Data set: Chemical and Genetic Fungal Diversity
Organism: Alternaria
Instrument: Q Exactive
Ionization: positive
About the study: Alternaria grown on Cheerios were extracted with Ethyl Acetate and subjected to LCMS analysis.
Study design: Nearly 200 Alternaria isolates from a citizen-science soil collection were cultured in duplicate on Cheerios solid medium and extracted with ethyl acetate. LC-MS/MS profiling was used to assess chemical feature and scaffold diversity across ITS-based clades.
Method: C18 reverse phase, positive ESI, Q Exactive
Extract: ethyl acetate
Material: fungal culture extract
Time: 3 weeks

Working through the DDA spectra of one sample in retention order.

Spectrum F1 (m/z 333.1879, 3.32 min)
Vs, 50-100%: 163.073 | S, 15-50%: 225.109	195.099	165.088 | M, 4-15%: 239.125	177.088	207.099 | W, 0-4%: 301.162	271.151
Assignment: C12H25N6O5+; most likely C12H24N6O5 as [M+H]+. No structure assigned. (p = 0.98).
Annotated peaks: 163.073 = C6H7N6+ (C6H18O5 lost) | 165.088 = C6H9N6+ (C6H16O5 lost) | 177.088 = C7H9N6+ (C5H16O5 lost) | 239.125 = C9H15N6O2+ (C3H10O3 lost)
Ranked candidates for C12H24N6O5 [M+H]+: COCN(COC)c1nc(NCO)nc(N(COC)COC)n1, p=47% | COCNc1nc(N(CO)COC)nc(N(COC)COC)n1, p=30% | none of these, p=23%

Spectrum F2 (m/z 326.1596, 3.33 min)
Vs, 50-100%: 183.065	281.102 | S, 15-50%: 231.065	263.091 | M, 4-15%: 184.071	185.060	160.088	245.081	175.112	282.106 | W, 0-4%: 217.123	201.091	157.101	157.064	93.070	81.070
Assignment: The ion is C16H24NO6+. (p = 0.98).
Annotated peaks: 175.112 = C12H15O+ (C4H9NO5 lost) | 183.065 = C9H11O4+ (C7H13NO2 lost) | 231.065 = C13H11O4+ (C3H13NO2 lost) | 245.081 = C14H13O4+ (C2H11NO2 lost) | 263.091 = C14H15O5+ (C2H9NO lost) | 281.102 = C14H17O6+ (C2H7N lost)

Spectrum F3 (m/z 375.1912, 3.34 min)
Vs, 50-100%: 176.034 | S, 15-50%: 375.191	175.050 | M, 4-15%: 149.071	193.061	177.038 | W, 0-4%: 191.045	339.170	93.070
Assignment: C20H27N2O5+; most likely C20H26N2O5 as [M+H]+. No structure assigned. (p = 0.97).
Annotated peaks: 149.071 = C8H9N2O+ | 175.050 = C9H7N2O2+ | 176.034 = C9H6NO3+ (C11H21NO2 lost) | 193.061 = C9H9N2O3+ (C11H18O2 lost) | 375.191 = C20H27N2O5+ precursor

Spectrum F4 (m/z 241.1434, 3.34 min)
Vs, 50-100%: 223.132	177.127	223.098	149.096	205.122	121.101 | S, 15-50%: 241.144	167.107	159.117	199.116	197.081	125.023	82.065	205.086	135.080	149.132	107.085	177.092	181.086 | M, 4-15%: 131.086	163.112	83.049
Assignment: C13H21O4+; most likely C13H20O4 as [M+H]+. No structure assigned. (p = 0.96).
Annotated peaks: 83.049 = C5H7O+ (C8H14O3 lost) | 107.085 = C8H11+ (C5H10O4 lost) | 125.023 = C6H5O3+ (C7H16O lost) | 131.086 = C10H11+ (C3H10O4 lost) | 135.080 = C9H11O+ (C4H10O3 lost) | 149.096 = C10H13O+ (C3H8O3 lost) | 149.132 = C11H17+ (C2H4O4 lost) | 159.117 = C12H15+ (CH6O4 lost) | 163.112 = C11H15O+ (C2H6O3 lost) | 167.107 = C10H15O2+ (C3H6O2 lost) | 177.092 = C11H13O2+ (C2H8O2 lost) | 177.127 = C12H17O+ (CH2O2 + H2O lost) | 181.086 = C10H13O3+ (C3H8O lost) | 197.081 = C10H13O4+ (C3H8 lost) | 205.122 = C13H17O2+ (2 H2O lost) | 223.132 = C13H19O3+ (H2O lost) | 241.144 = C13H21O4+ precursor

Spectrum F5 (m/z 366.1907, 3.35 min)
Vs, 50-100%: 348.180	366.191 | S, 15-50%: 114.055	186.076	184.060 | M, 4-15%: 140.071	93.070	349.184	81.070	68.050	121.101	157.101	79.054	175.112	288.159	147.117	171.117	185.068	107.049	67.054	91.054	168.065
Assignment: C19H28NO6+; most likely C19H27NO6 as [M+H]+. No structure assigned. (p = 0.84).
Annotated peaks: 67.054 = C5H7+ | 68.050 = C4H6N+ | 79.054 = C6H7+ | 81.070 = C6H9+ | 91.054 = C7H7+ | 93.070 = C7H9+ | 107.049 = C7H7O+ | 114.055 = C5H8NO2+ | 140.071 = C7H10NO2+ | 157.101 = C12H13+ | 168.065 = C8H10NO3+ (C11H18O3 lost) | 171.117 = C13H15+ (C6H13NO6 lost) | 175.112 = C12H15O+ (C7H13NO5 lost) | 184.060 = C8H10NO4+ (C11H18O2 lost) | 186.076 = C8H12NO4+ (C11H16O2 lost) | 288.159 = C17H22NO3+ (C2H6O3 lost) | 348.180 = C19H26NO5+ (H2O lost) | 366.191 = C19H28NO6+ precursor
Ranked candidates for C19H27NO6 [M+H]+: Harzianic acid, CCCC=CC=CC(O)=C1C(=O)C(CC(O)(C(=O)O)C(C)C)N(C)C1=O, p=21% | CC1=CC(=O)OC2CC(CCCC=CCC1)OC(O)(C1COC(=O)N1)C2, p=3% | none of these, p=76%

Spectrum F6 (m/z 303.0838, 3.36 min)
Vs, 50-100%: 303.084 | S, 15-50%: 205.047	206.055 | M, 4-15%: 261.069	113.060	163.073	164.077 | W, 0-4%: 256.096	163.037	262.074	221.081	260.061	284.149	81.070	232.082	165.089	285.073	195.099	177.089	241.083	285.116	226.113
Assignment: C14H16NaO6+; most likely C14H16O6 as [M+Na]+. No structure assigned. (p = 0.94).
Annotated peaks: 81.070 = C6H9+ | 113.060 = C6H9O2+ (C8H7NaO4 lost) | 163.037 = C7H8NaO3+ (C7H8O3 lost) | 163.073 = C8H12NaO2+ (C6H4O4 lost) | 205.047 = C9H10NaO4+ (C5H6O2 lost) | 206.055 = C9H11NaO4+• | 221.081 = C12H13O4+ (C2H3NaO2 lost) | 241.083 = C13H14NaO3+ (CH2O3 lost) | 285.073 = C14H14NaO5+ (H2O lost) | 303.084 = C14H16NaO6+ precursor

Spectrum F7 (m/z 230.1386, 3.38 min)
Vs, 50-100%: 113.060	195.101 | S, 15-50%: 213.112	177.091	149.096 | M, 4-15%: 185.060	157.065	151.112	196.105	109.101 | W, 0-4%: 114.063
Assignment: The ion is C11H20NO4+. (p = 1.00).
Annotated peaks: 109.101 = C8H13+ (C3H7NO4 lost) | 113.060 = C6H9O2+ (C5H11NO2 lost) | 149.096 = C10H13O+ (CH7NO3 lost) | 151.112 = C10H15O+ (CH5NO3 lost) | 177.091 = C11H13O2+ (2 H2O + NH3 lost) | 195.101 = C11H15O3+ (H2O + NH3 lost) | 213.112 = C11H17O4+ (NH3 lost)

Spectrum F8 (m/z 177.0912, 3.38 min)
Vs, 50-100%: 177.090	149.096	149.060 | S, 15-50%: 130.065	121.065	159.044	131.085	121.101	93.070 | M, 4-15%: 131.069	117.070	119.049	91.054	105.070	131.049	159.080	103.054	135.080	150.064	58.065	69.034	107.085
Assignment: The ion is C11H13O2+. (p = 1.00).
Annotated peaks: 69.034 = C4H5O+ (C7H8O lost) | 91.054 = C7H7+ (C4H6O2 lost) | 93.070 = C7H9+ (C4H4O2 lost) | 103.054 = C8H7+ (C3H6O2 lost) | 105.070 = C8H9+ (C3H4O2 lost) | 107.085 = C8H11+ (C3H2O2 lost) | 117.070 = C9H9+ (C2H4O2 lost) | 119.049 = C8H7O+ (C3H6O lost) | 121.065 = C8H9O+ (C3H4O lost) | 131.049 = C9H7O+ (C2H6O lost) | 131.085 = C10H11+ (CH2O2 lost) | 135.080 = C9H11O+ (C2H2O lost) | 149.060 = C9H9O2+ (C2H4 lost) | 149.096 = C10H13O+ (CO lost) | 159.080 = C11H11O+ (H2O lost) | 177.090 = C11H13O2+ precursor

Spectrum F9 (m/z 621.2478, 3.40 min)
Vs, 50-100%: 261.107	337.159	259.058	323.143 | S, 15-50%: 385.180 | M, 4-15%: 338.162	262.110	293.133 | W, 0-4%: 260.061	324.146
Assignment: Unassigned.

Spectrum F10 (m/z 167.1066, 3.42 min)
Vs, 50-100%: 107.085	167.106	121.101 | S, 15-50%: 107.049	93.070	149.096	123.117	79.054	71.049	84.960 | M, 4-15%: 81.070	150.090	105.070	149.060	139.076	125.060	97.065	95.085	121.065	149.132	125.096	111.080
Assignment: The ion is C10H15O2+. May be an in-source fragment. (p = 1.00).
Annotated peaks: 71.049 = C4H7O+ (C6H8O lost) | 79.054 = C6H7+ (C4H8O2 lost) | 81.070 = C6H9+ (C4H6O2 lost) | 93.070 = C7H9+ (C3H6O2 lost) | 95.085 = C7H11+ (C3H4O2 lost) | 97.065 = C6H9O+ (C4H6O lost) | 105.070 = C8H9+ (C2H6O2 lost) | 107.049 = C7H7O+ (C3H8O lost) | 107.085 = C8H11+ (C2H4O2 lost) | 111.080 = C7H11O+ (C3H4O lost) | 121.065 = C8H9O+ (C2H6O lost) | 123.117 = C9H15+ (CO2 lost) | 125.060 = C7H9O2+ (C3H6 lost) | 125.096 = C8H13O+ (C2H2O lost) | 139.076 = C8H11O2+ (C2H4 lost) | 149.096 = C10H13O+ (H2O lost) | 167.106 = C10H15O2+ precursor

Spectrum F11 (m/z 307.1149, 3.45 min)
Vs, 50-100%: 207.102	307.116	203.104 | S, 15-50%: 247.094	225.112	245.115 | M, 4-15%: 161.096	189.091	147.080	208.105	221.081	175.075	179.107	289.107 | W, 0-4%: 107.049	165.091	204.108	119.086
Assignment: C14H20NaO6+; most likely C14H20O6 as [M+Na]+. No structure assigned. (p = 0.99).
Annotated peaks: 147.080 = C10H11O+ (C4H9NaO5 lost) | 161.096 = C11H13O+ (C3H7NaO5 lost) | 175.075 = C11H11O2+ (C3H9NaO4 lost) | 179.107 = C11H15O2+ (C3H5NaO4 lost) | 189.091 = C12H13O2+ (C2H7NaO4 lost) | 203.104 = C11H16NaO2+ (C3H4O4 lost) | 207.102 = C12H15O3+ (C2H5NaO3 lost) | 221.081 = C12H13O4+ (C2H7NaO2 lost) | 225.112 = C12H17O4+ (C2H3NaO2 lost) | 245.115 = C13H18NaO3+ (CH2O3 lost) | 247.094 = C12H16NaO4+ (C2H4O2 lost) | 307.116 = C14H20NaO6+ precursor

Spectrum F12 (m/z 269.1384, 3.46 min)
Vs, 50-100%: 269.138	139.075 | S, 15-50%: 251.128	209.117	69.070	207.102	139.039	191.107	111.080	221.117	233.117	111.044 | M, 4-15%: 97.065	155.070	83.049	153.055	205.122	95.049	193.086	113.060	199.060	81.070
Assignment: The ion is C14H21O5+. (p = 0.99).
Annotated peaks: 69.070 = C5H9+ | 81.070 = C6H9+ (C8H12O5 lost) | 83.049 = C5H7O+ (C9H14O4 lost) | 95.049 = C6H7O+ (C8H14O4 lost) | 97.065 = C6H9O+ (C8H12O4 lost) | 111.044 = C6H7O2+ (C8H14O3 lost) | 111.080 = C7H11O+ (C7H10O4 lost) | 113.060 = C6H9O2+ (C8H12O3 lost) | 139.039 = C7H7O3+ (C7H14O2 lost) | 139.075 = C8H11O2+ (C6H10O3 lost) | 153.055 = C8H9O3+ (C6H12O2 lost) | 155.070 = C8H11O3+ (C6H10O2 lost) | 191.107 = C12H15O2+ (C2H6O3 lost) | 193.086 = C11H13O3+ (C3H8O2 lost) | 199.060 = C9H11O5+ (C5H10 lost) | 205.122 = C13H17O2+ (CH2O2 + H2O lost) | 207.102 = C12H15O3+ (C2H6O2 lost) | 209.117 = C12H17O3+ (C2H4O2 lost) | 221.117 = C13H17O3+ (CH4O2 lost) | 233.117 = C14H17O3+ (2 H2O lost) | 251.128 = C14H19O4+ (H2O lost) | 269.138 = C14H21O5+ precursor

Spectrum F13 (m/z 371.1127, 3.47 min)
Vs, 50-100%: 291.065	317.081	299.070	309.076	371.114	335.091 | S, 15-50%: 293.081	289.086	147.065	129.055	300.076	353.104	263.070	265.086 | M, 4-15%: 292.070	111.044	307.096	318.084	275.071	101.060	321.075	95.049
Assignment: C20H19O7+; most likely C20H18O7 as [M+H]+. No structure assigned. (p = 0.99).
Annotated peaks: 95.049 = C6H7O+ | 101.060 = C5H9O2+ | 111.044 = C6H7O2+ | 129.055 = C6H9O3+ | 147.065 = C6H11O4+ | 263.070 = C17H11O3+ (C3H8O4 lost) | 265.086 = C17H13O3+ (C3H6O4 lost) | 275.071 = C18H11O3+ (C2H8O4 lost) | 289.086 = C19H13O3+ (CH6O4 lost) | 291.065 = C18H11O4+ (C2H8O3 lost) | 293.081 = C18H13O4+ (C2H6O3 lost) | 299.070 = C20H11O3+ (H8O4 lost) | 307.096 = C19H15O4+ (CH2O2 + H2O lost) | 309.076 = C18H13O5+ (C2H6O2 lost) | 317.081 = C20H13O4+ (3 H2O lost) | 321.075 = C19H13O5+ (CH6O2 lost) | 335.091 = C20H15O5+ (2 H2O lost) | 371.114 = C20H19O7+ precursor

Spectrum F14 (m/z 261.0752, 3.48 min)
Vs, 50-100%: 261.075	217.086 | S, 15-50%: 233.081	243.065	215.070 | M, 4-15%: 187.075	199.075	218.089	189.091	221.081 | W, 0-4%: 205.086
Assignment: C14H13O5+; most likely C14H12O5 as [M+H]+. No structure assigned. (p = 0.90).
Annotated peaks: 187.075 = C12H11O2+ (C2H2O3 lost) | 189.091 = C12H13O2+ (C2O3 lost) | 199.075 = C13H11O2+ (CH2O3 lost) | 215.070 = C13H11O3+ (CH2O2 lost) | 217.086 = C13H13O3+ (CO2 lost) | 233.081 = C13H13O4+ (CO lost) | 243.065 = C14H11O4+ (H2O lost) | 261.075 = C14H13O5+ precursor
Ranked candidates: 1-deoxyrubralactone, COc1cc(O)c2c(=O)oc3c(c2c1)C(C)CC3=O as [M+H]+, p=19% | Alternarienonic acid, COc1cc(O)c(C(=O)O)c(C2=C(C)CC(O)C2=O)c1 as [M+H-H2O]+, p=7% | none of these, p=74%

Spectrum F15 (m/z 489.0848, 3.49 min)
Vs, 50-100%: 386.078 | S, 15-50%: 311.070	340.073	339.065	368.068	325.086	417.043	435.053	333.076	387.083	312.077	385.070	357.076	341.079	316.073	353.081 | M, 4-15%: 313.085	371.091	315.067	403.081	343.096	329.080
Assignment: No annotation.

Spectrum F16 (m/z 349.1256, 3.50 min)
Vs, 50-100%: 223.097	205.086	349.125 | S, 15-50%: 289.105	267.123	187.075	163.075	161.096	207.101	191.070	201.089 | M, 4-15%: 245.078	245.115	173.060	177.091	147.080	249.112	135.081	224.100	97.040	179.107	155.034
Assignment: C16H22NaO7+; most likely C16H22O7 as [M+Na]+. No structure assigned. (p = 0.99).
Annotated peaks: 135.081 = C9H11O+ | 147.080 = C10H11O+ | 155.034 = C7H7O4+ (C9H15NaO3 lost) | 161.096 = C11H13O+ (C5H9NaO6 lost) | 163.075 = C10H11O2+ (C6H11NaO5 lost) | 173.060 = C11H9O2+ (C5H13NaO5 lost) | 177.091 = C11H13O2+ (C5H9NaO5 lost) | 179.107 = C11H15O2+ (C5H7NaO5 lost) | 187.075 = C12H11O2+ (C4H11NaO5 lost) | 191.070 = C11H11O3+ (C5H11NaO4 lost) | 201.089 = C11H14NaO2+ (C5H8O5 lost) | 205.086 = C12H13O3+ (C4H9NaO4 lost) | 207.101 = C12H15O3+ (C4H7NaO4 lost) | 223.097 = C12H15O4+ (C4H7NaO3 lost) | 245.078 = C12H14NaO4+ (C4H8O3 lost) | 245.115 = C13H18NaO3+ (C3H4O4 lost) | 249.112 = C14H17O4+ (C2H5NaO3 lost) | 267.123 = C14H19O5+ (C2H3NaO2 lost) | 289.105 = C14H18NaO5+ (C2H4O2 lost) | 349.125 = C16H22NaO7+ precursor

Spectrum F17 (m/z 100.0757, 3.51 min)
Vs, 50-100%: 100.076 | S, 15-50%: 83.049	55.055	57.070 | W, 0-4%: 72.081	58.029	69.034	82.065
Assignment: The ion is C5H10NO+. (p = 1.00).
Annotated peaks: 55.055 = C4H7+ (CH3NO lost) | 57.070 = C4H9+ (HNCO lost) | 58.029 = C2H4NO+ (C3H6 lost) | 69.034 = C4H5O+ (CH5N lost) | 72.081 = C4H10N+ (CO lost) | 83.049 = C5H7O+ (NH3 lost) | 100.076 = C5H10NO+ precursor

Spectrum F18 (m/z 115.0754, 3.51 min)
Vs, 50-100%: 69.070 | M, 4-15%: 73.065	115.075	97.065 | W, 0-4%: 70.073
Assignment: The ion is C6H11O2+. Class: Lactones. (p = 1.00).
Annotated peaks: 69.070 = C5H9+ (CH2O2 lost) | 73.065 = C4H9O+ (C2H2O lost) | 97.065 = C6H9O+ (H2O lost) | 115.075 = C6H11O2+ precursor

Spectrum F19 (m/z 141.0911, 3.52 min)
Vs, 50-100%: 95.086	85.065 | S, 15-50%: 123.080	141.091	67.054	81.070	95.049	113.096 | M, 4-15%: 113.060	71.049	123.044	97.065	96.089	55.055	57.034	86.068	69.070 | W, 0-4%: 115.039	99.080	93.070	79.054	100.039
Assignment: C8H13O2+; most likely C8H12O2 as [M+H]+. No structure assigned. (p = 0.75).
Annotated peaks: 55.055 = C4H7+ (C4H6O2 lost) | 57.034 = C3H5O+ (C5H8O lost) | 67.054 = C5H7+ (C3H6O2 lost) | 69.070 = C5H9+ (C3H4O2 lost) | 71.049 = C4H7O+ (C4H6O lost) | 81.070 = C6H9+ (C2H4O2 lost) | 85.065 = C5H9O+ (C3H4O lost) | 95.049 = C6H7O+ (C2H6O lost) | 95.086 = C7H11+ (CH2O2 lost) | 97.065 = C6H9O+ (C2H4O lost) | 113.060 = C6H9O2+ (C2H4 lost) | 113.096 = C7H13O+ (CO lost) | 123.080 = C8H11O+ (H2O lost) | 141.091 = C8H13O2+ precursor

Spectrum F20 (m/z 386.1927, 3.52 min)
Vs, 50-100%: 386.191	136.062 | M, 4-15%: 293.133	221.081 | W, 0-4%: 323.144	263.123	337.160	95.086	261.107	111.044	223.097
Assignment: Not annotated.

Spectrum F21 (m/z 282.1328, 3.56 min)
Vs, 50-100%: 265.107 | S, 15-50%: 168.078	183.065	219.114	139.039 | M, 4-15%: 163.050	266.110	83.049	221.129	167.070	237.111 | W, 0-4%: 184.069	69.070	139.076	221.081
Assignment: C14H20NO5+; most likely C14H16O5 as [M+NH4]+. No structure assigned. (p = 0.95).
Annotated peaks: 83.049 = C5H7O+ (C9H13NO4 lost) | 139.039 = C7H7O3+ (C7H13NO2 lost) | 167.070 = C9H11O3+ (C5H9NO2 lost) | 168.078 = C9H12O3+• | 183.065 = C9H11O4+ (C5H9NO lost) | 237.111 = C13H17O4+ (CH3NO lost) | 265.107 = C14H17O5+ (NH3 lost)
Ranked candidates for C14H16O5 [M+NH4]+: COc1cc(C(C)C2OC(=O)C=C2C)oc(=O)c1C, p=48% | Infectopyrone, COc1cc(C(C)=CC(C)=CC(=O)O)oc(=O)c1C, p=3% | none of these, p=49%

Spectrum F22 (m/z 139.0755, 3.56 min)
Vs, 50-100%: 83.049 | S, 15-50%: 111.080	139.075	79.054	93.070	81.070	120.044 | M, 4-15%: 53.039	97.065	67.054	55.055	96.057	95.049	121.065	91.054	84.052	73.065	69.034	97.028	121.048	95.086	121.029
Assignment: The ion is C8H11O2+. (p = 1.00).
Annotated peaks: 53.039 = C4H5+ (C4H6O2 lost) | 55.055 = C4H7+ (C4H4O2 lost) | 67.054 = C5H7+ (C3H4O2 lost) | 69.034 = C4H5O+ (C4H6O lost) | 73.065 = C4H9O+ (C4H2O lost) | 79.054 = C6H7+ (C2H4O2 lost) | 81.070 = C6H9+ (C2H2O2 lost) | 83.049 = C5H7O+ (C3H4O lost) | 91.054 = C7H7+ (CH4O2 lost) | 93.070 = C7H9+ (CH2O2 lost) | 95.049 = C6H7O+ (C2H4O lost) | 95.086 = C7H11+ (CO2 lost) | 97.028 = C5H5O2+ (C3H6 lost) | 97.065 = C6H9O+ (C2H2O lost) | 111.080 = C7H11O+ (CO lost) | 121.065 = C8H9O+ (H2O lost) | 139.075 = C8H11O2+ precursor

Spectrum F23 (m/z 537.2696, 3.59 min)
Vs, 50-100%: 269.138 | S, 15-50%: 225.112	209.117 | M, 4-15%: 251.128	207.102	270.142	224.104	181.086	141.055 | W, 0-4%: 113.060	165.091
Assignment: The ion is C28H41O10+. Class: Pyrans. (p = 0.99).
Annotated peaks: 141.055 = C7H9O3+ | 181.086 = C10H13O3+ | 207.102 = C12H15O3+ | 209.117 = C12H17O3+ | 225.112 = C12H17O4+ | 251.128 = C14H19O4+ | 269.138 = C14H21O5+

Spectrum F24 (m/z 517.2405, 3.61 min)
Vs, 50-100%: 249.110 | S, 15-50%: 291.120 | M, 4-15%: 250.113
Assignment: Unknown.

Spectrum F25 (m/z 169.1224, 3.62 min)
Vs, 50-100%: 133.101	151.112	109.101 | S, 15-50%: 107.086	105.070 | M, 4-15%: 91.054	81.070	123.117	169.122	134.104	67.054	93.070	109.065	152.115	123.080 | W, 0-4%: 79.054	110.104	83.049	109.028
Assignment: C10H17O2+; most likely C10H16O2 as [M+H]+. No structure assigned. Class: Lactones. (p = 0.94).
Annotated peaks: 67.054 = C5H7+ (C5H10O2 lost) | 81.070 = C6H9+ (C4H8O2 lost) | 91.054 = C7H7+ (C3H10O2 lost) | 93.070 = C7H9+ (C3H8O2 lost) | 105.070 = C8H9+ (C2H8O2 lost) | 107.086 = C8H11+ (C2H6O2 lost) | 109.065 = C7H9O+ (C3H8O lost) | 109.101 = C8H13+ (C2H4O2 lost) | 123.080 = C8H11O+ (C2H6O lost) | 123.117 = C9H15+ (CH2O2 lost) | 151.112 = C10H15O+ (H2O lost) | 169.122 = C10H17O2+ precursor
